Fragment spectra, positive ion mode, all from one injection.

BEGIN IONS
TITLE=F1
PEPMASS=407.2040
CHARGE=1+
84.0810 67 C5H10N+
95.0856 20 C7H11+
123.0806 100 C8H11O+
129.1025 22 C6H13N2O+
130.0865 10 C6H12NO2+
171.0840 49 C9H15OS+
189.1236 18 C8H17N2O3+
219.0875 87 C10H19OS2+
220.0907 11
254.1577 40 C14H24NOS+
302.1613 11 C15H28NOS2+
355.2639 25
359.2005 22 C17H31N2O4S+ (CH4S lost)
407.2048 10 precursor
END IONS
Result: C18H35N2O4S2+; most likely C18H34N2O4S2 as [M+H]+. No structure assigned. Likely class: Carboxylic acids and derivatives. Estimated probability 0.90. RT 213 s.
Candidates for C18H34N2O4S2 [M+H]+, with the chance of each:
  CSCCC(CCCCC(=O)NCCCCC(NC(C)=O)C(=O)O)SC (in silico) (0.12)
  not listed (0.88)

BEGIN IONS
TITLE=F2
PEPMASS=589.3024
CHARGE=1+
180.1020 12 C10H14NO2+
299.1393 100 C17H19N2O3+
300.1426 9
301.1551 13 C17H21N2O3+
333.1844 36
346.1920 53 C22H24N3O+
348.2075 66 C22H26N3O+
349.2110 13
392.1980 21 C23H26N3O3+
406.2120 33 C24H28N3O3+
421.2362 16 C25H31N3O3+•
464.2188 69 C26H30N3O5+
465.2249 55
466.2330 51 C26H32N3O5+
END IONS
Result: C33H41N4O6+; most likely C33H40N4O6 as [M+H]+. No structure assigned. Likely class: Tetrapyrroles and derivatives. Estimated probability 0.96. RT 216 s.

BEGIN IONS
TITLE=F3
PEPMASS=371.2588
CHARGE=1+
81.0701 8 C6H9+
95.0857 11 C7H11+
107.0856 7 C8H11+
145.1014 11 C11H13+
157.1015 8 C12H13+
159.1170 11 C12H15+
197.1327 10 C15H17+
211.1485 9 C16H19+
245.1542 8 C16H21O2+
299.2012 9 C20H27O2+ (C4H8O lost)
335.2380 8 C24H31O+ (2 H2O lost)
353.2480 91 C24H33O2+ (H2O lost)
354.2514 26
371.2586 100 precursor
END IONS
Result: Composition C24H35O3+; not identified further. Likely class: Steroids and steroid derivatives. Estimated probability 1.00. RT 221 s.

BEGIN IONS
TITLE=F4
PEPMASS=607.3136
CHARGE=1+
91.8914 2
108.0810 2
148.0760 22 C9H10NO+
150.0917 3
166.0865 100 C9H12NO2+
167.0898 7
168.1020 9 C9H14NO2+
180.1021 18 C10H14NO2+
273.1602 4
287.1386 2
291.1707 19 C16H23N2O3+
292.1743 3
293.1856 6 C16H25N2O3+
303.1709 5 C17H23N2O3+
END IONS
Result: Composition C33H43N4O7+; not identified further. Likely class: Tetrapyrroles and derivatives. Estimated probability 0.97. RT 225 s.

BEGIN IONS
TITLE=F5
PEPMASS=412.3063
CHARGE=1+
107.0855 4
118.0864 11
159.1169 5 C12H15+
171.1169 4
213.1274 6 C15H17O+
213.1640 5 C16H21+
228.1059 4
231.1383 5
281.2265 6 C21H29+
323.2375 11 C23H31O+ (H11NO4 lost)
341.2479 100 C23H33O2+ (H9NO3 lost)
342.2514 25
359.2585 32 C23H35O3+ (2 H2O + NH3 lost)
360.2618 9
END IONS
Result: Composition C23H42NO5+; not identified further. Likely class: Steroids and steroid derivatives. Estimated probability 1.00. RT 230 s.

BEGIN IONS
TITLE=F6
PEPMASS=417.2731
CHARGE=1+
60.0813 5 C3H10N+
71.0860 4 C5H11+
81.0701 5 C6H9+
85.0286 19 C4H5O2+
90.9768 6
99.0444 4 C5H7O2+
109.1013 7 C8H13+
113.0598 4 C6H9O2+
118.0864 5 C5H12NO2+
123.0804 4 C8H11O+
351.2532 9 C21H35O4+ (CH3N2Na lost)
357.1590 4
399.2611 4
417.2732 100 precursor
END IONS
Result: Composition C22H38N2NaO4+; not identified further. Another ion of the same compound would help confirm this. Estimated probability 0.92. RT 248 s.

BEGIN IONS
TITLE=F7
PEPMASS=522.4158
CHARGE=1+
81.0702 8 C6H9+
95.0856 11 C7H11+
107.0857 8 C8H11+
109.1014 13 C8H13+
121.1015 8 C9H13+
125.0963 8 C8H13O+
127.1117 8 C8H15O+
133.1014 8 C10H13+
143.1069 20 C8H15O2+
149.0964 78 C10H13O+
175.1119 11 C12H15O+
189.1277 100 C13H17O+
190.1311 10
203.1432 12 C14H19O+
END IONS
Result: Tentative composition C31H56NO5+. Estimated probability 0.51. RT 254 s.

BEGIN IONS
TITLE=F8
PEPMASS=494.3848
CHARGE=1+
60.0813 22 C3H10N+
85.0286 100 C4H5O2+
86.0319 7
95.0857 7 C7H11+
104.1071 7 C5H14NO+
123.0443 63 C7H7O2+
143.1069 8 C8H15O2+
149.0965 27 C10H13O+
165.0912 5 C10H13O2+
175.1122 5 C12H15O+
184.0735 9
189.1277 28 C13H17O+
333.2429 18 C21H33O3+
334.2467 6
END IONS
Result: acylcarnitine; CAR 22:3;O; C29H51NO5; [M+H]+. RT 256 s.

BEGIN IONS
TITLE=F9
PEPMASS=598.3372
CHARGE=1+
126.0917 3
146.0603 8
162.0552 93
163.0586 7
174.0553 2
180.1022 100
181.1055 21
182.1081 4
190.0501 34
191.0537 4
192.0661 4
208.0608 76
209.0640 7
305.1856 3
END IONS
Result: Unknown. RT 260 s.

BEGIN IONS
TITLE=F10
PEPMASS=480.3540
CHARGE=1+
60.0449 19 C2H6NO+
74.0605 18 C3H8NO+
81.0699 15 C6H9+
84.0447 18 C4H6NO+
86.0602 24 C4H8NO+
121.1014 13 C9H13+
149.0963 32 C10H13O+
188.0921 14 C8H14NO4+
189.1280 36 C13H17O+
206.1027 100 C8H16NO5+
342.3005 13 C20H40NO3+
444.3336 23 C24H46NO6+ (2 H2O lost)
462.3430 47 C24H48NO7+ (H2O lost)
480.3532 15 precursor
END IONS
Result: Composition C24H50NO8+; not identified further. Estimated probability 0.92. RT 265 s.

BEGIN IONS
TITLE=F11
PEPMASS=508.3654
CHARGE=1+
60.0813 21 C3H10N+
81.0701 10 C6H9+
85.0286 100 C4H5O2+
90.9768 13
95.0857 8 C7H11+
109.1012 5 C8H13+
119.0856 6 C9H11+
123.0442 56 C7H7O2+
144.1022 8 C7H14NO2+
149.0964 8 C10H13O+
151.0756 8 C9H11O2+
345.0470 6
347.2591 26 C22H35O3+
508.3636 16 precursor
END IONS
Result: Fragments are those of a acylcarnitine. Mass fits CAR 22:4;O2, C29H49NO6, as [M+H]+. RT 270 s.

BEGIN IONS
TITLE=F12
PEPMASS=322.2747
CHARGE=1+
62.0605 100 C2H8NO+
67.0547 6 C5H7+
79.0546 5 C6H7+
81.0701 13 C6H9+
93.0701 7 C7H9+
95.0857 16 C7H11+
107.0857 9 C8H11+
109.1013 7 C8H13+
121.1013 5 C9H13+
135.1171 6 C10H15+
199.1695 25 C12H23O2+
243.2110 6 C18H27+ (C2H9NO2 lost)
261.2216 6 C18H29O+ (C2H7NO lost)
322.2743 12 precursor
END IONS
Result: C20H36NO2+; most likely C20H35NO2 as [M+H]+. No structure assigned. Likely class: Organonitrogen compounds. Estimated probability 0.94. RT 277 s.

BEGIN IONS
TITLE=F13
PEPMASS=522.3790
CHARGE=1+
57.0340 2
60.0813 20 C3H10N+
81.0701 3
85.0286 100 C4H5O2+
86.0319 5
95.0856 3
109.1013 2
123.0442 53 C7H7O2+
124.0476 4
144.1021 7 C7H14NO2+
149.0596 3
361.2740 17 C23H37O3+
362.2777 4
522.3793 15 precursor
END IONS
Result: C30H52NO6+; most likely C30H51NO6 as [M+H]+. No structure assigned. Likely class: Fatty Acyls. Estimated probability 0.97. RT 280 s.
Candidates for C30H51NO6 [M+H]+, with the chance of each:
  C[N+](C)(C)CC(CC(=O)[O-])OC(=O)CCCCCCCCCCCCCCCCc1cc(O)cc(O)c1 (in silico) (0.18)
  CC(CCCCCCCCCCCCCCc1cc(O)cc(O)c1)C(=O)OC(CC(=O)[O-])C[N+](C)(C)C (in silico) (0.03)
  not listed (0.79)

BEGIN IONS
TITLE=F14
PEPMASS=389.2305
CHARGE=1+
57.0704 9 C4H9+
58.0656 8
71.0859 14 C5H11+
81.0701 14 C6H9+
83.0857 7 C6H11+
86.0602 26
91.8923 8
93.0700 9 C7H9+
95.0856 13 C7H11+
109.1013 9 C8H13+
132.0657 51
149.0237 100 C8H5O3+
295.2280 11 C18H31O3+ (C3H3NaO2 lost)
389.2302 79 precursor
END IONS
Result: Composition C21H34NaO5+; not identified further. Another ion of the same compound would help confirm this. Estimated probability 0.94. RT 283 s.

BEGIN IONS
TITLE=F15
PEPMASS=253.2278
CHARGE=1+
69.0703 5 C5H9+
73.0400 12 C2H5N2O+
81.0701 3 C6H9+
95.0857 8 C7H11+
105.0337 4 C7H5O+
109.1013 17 C8H13+
115.0758 3
123.0806 3 C8H11O+
123.1169 6 C9H15+
141.1022 4 C7H13N2O+
163.0757 4
193.1952 10 C14H25+ (CH4N2O lost)
210.2227 3 C14H28N+ (HNCO lost)
253.2276 100 precursor
END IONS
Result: Composition C15H29N2O+; not identified further. Estimated probability 0.97. RT 287 s.

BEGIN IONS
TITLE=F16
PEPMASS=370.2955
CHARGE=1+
67.0547 35
81.0702 54 C6H9+
85.0286 42
93.0701 35 C7H9+
95.0857 53 C7H11+
107.0857 34 C8H11+
109.1013 26 C8H13+
121.1012 36 C9H13+
135.1170 52 C10H15+
149.1327 24 C11H17+
173.1327 29 C13H17+
243.2112 52 C18H27+
261.2216 100 C18H29O+
353.2696 31
END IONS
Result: [M+NH4]+ of C21H36O4. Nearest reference: MG 18:3; the fit is partial. Compound class: monoacylglycerol. RT 294 s.

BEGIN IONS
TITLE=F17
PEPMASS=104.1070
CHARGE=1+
58.0657 10 C3H8N+ (C2H6O lost)
60.0561 3
60.0813 14 C3H10N+ (C2H4O lost)
62.9296 3
64.9277 1
86.0603 1
87.0442 3
95.0493 4
104.1071 100 precursor
END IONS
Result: Composition C5H14NO+; not identified further. Possibly formed in the source. Estimated probability 0.94. RT 296 s.

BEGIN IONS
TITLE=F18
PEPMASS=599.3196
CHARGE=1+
55.0548 7 C4H7+
67.0546 8 C5H7+
69.0703 15 C5H9+
79.0545 6 C6H7+
81.0702 14 C6H9+
83.0858 13 C6H11+
93.0701 9 C7H9+
95.0856 17 C7H11+
97.1013 11 C7H13+
109.1014 9 C8H13+
121.1014 13 C9H13+
135.1170 9 C10H15+
339.2899 100 C21H39O3+
340.2934 29
END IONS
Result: [M+H]+ of LPI 18:1, C27H51O12P. Estimated probability 0.93. RT 301 s.

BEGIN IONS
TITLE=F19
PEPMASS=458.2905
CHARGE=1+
81.0701 31 C6H9+
93.0701 19 C7H9+
95.0857 19 C7H11+
119.0856 20 C9H11+
121.1014 20 C9H13+
135.1169 21 C10H15+
149.1327 21 C11H17+
151.0756 78 C9H11O2+
154.0864 56 C8H12NO2+
166.0865 46 C9H12NO2+
167.0703 24 C9H11O3+
191.1068 47 C12H15O2+
196.0970 69 C10H14NO3+
208.0970 100 C11H14NO3+
END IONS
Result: Tentative composition C27H40NO5+. Estimated probability 0.83. RT 319 s.

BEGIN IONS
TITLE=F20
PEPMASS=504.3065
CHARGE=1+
71.0859 10
93.0702 8
95.0855 9 C7H11+
97.1012 8 C7H13+
109.1013 12 C8H13+
120.9662 25
145.9979 16 C2H6NNaO3P+
164.0083 10 C2H8NNaO4P+
195.0028 29 C3H9NaO6P+
341.3055 37 C21H41O3+
443.2542 31 C21H41NaO6P+ (C2H7NO lost)
461.2644 100 C21H43NaO7P+ (C2H5N lost)
462.2681 22
504.3063 18 precursor
END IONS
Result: C23H48NO7P, [M+Na]+: LPE 18:0 or an isomer (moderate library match). Belongs to lysophosphatidylethanolamine. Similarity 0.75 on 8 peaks. RT 334 s.

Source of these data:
Organism or sample type: Mus musculus
MS platform: Q Exactive
Method: C18 positive mode DDA Q Exactive
Material: feces
Study: Maternal Infant Mouse Antibiotics
MassIVE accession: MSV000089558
